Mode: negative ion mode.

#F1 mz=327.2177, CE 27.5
171.1027:100[C9H15O3-] 327.2176:62[precursor] 155.1077:47[C9H15O2-] 137.0973:27[C9H13O-] 84.0216:24 209.1184:11[C12H17O3-] 201.1130:11[C10H17O4-] 185.1182:8[C10H17O3-] 197.1184:8[C11H17O3-] 127.1126:7[C8H15O-] 309.2070:6 162.0925:5 129.0919:5[C7H13O2-] 213.1134:5[C11H17O4-] 125.0971:5[C8H13O-] 172.1059:5 59.0136:4 291.1964:4 71.0502:3 80.0267:3 153.0919:3 141.0922:3 113.0973:3 99.0816:2 156.1112:2 106.0426:2 61.9883:2 300.1613:2
What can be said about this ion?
The ion is C18H31O5-. (p = 1.00).

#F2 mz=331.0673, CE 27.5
331.0669:100[precursor] 125.0245:84[C6H5O3-] 169.0142:81[C7H5O5-] 151.0037:62 61.9883:31 83.0139:15[C4H3O2-] 108.9020:12 107.0140:11 175.0036:9 193.0138:6 57.0345:5[C3H5O-] 65.0033:5[C4HO-] 133.0508:4[C5H9O4-] 87.0087:4[C3H3O3-] 168.0061:4 81.0345:4[C5H5O-] 170.0179:4 152.0070:3 59.0138:2 124.0164:2 126.0279:2 71.0138:2 120.9964:2 167.0349:2 231.0112:2 287.0620:2 211.0244:2 97.0293:2
Which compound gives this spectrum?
The ion is C13H15O10-. (p = 1.00).

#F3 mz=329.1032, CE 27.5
160.0530:100[C10H8O2-•] 165.0556:98[C9H9O3-] 150.0322:72[C8H6O3-•] 175.0763:71[C11H11O2-] 163.0400:62[C9H7O3-] 135.0453:53[C8H7O2-] 159.0451:47[C10H7O2-] 119.0503:44[C8H7O-] 161.0607:42[C10H9O2-] 149.0607:31[C9H9O2-] 177.0558:21[C10H9O3-] 134.0373:21[C8H6O2-•] 178.0634:16[C10H10O3-•] 164.0480:16[C9H8O3-•] 121.0295:15[C7H5O2-] 158.0372:12[C10H6O2-•] 173.0609:11[C11H9O2-] 59.0138:11[C2H3O2-] 123.0455:10[C7H7O2-] 147.0453:10[C9H7O2-] 193.0866:9 91.0554:9[C7H7-] 122.0374:8 137.0608:7[C8H9O2-] 166.0591:5 149.0243:5[C8H5O3-] 176.0799:4 93.0347:3
What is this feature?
The ion is C18H17O6-. (p = 0.98).

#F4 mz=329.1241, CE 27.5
149.0607:100[C9H9O2-] 148.0529:12[C9H8O2-•] 123.0453:8[C7H7O2-] 87.0088:7[C3H3O3-] 88.0405:5 150.0645:5 134.0374:5 71.0139:5[C3H3O2-] 167.0350:4 59.0138:4 101.0244:3 85.0292:3 74.0248:2 130.0871:2 286.1771:2 106.0429:2 125.0245:2 108.0216:2 161.0458:2 68.0141:2 73.0295:2 185.1292:2 61.9882:2 107.0504:1 113.0244:1 89.0244:1 87.0564:1 311.1148:1
What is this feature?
Likely formula C15H22O8 ([M-H]-, ion C15H21O8-). (p = 0.99).
Chance of each structure for C15H22O8 [M-H]-: CC(OC1OC(CO)C(O)C(O)C1O)C(O)c1ccc(O)cc1, p=0.22 | something else, p=0.78

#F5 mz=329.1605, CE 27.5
59.0138:100[C2H3O2-] 225.1495:75[C13H21O3-] 269.1393:16 329.1605:7[precursor] 226.1531:5 241.0903:3 209.1179:2 197.1004:2 120.9961:1 207.1390:1 270.1427:1 287.1500:1
What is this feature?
The ion is C16H25O7-. (p = 1.00).

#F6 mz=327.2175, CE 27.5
171.1027:100[C9H15O3-] 327.2176:60[precursor] 137.0972:30[C9H13O-] 201.1131:23[C10H17O4-] 119.0866:10[C9H11-] 309.2074:8[C18H29O4-] 69.0345:5[C4H5O-] 172.1060:5 125.0971:4[C8H13O-] 127.1128:3 213.1129:3 291.1974:3[C18H27O3-] 135.0817:2[C9H11O-] 59.0139:2[C2H3O2-] 108.0583:2 185.1183:2[C10H17O3-] 273.1864:1[C18H25O2-] 123.0815:1
What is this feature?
[M-H]- of FA 18:2;O3, C18H32O5; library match, given at the level the spectrum supports. (fatty acid).

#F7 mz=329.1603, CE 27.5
243.1600:100[C13H23O4-] 59.0137:44[C2H3O2-] 285.1706:19 225.1492:18 197.1539:14 155.1077:11[C9H15O2-] 244.1633:8 111.0086:5[C5H3O3-] 97.0653:3 83.0497:3 167.1436:3 137.0242:3 51.0046:3 78.9156:2 75.9014:2
What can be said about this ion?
The ion is C16H25O7-. (p = 0.98).

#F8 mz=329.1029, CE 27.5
165.0557:100[C9H9O3-] 150.0323:54[C8H6O3-•] 119.0503:35[C8H7O-] 329.1029:28[precursor] 163.0402:21[C9H7O3-] 272.0692:21[C15H12O5-•] 59.0139:17[C2H3O2-] 241.0903:15 123.0454:9[C7H7O2-] 120.9966:8 197.1003:7 125.0429:5 61.9883:5 166.0593:5 137.0611:5[C8H9O2-] 225.1127:4 109.0293:4 164.0719:4 229.0507:4 179.0346:3 149.0610:3 135.0452:3 152.0719:2 151.0363:2 122.0378:2 134.0375:2 122.0610:2 132.0453:2
Annotation?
The ion is C18H17O6-. (p = 0.92).

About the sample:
Study organism: Sedum alfredii
Mass spectrometer: Q Exactive
Dataset: Reference metabolome of Sedum alfredii, several tissues, redundant spectra removed
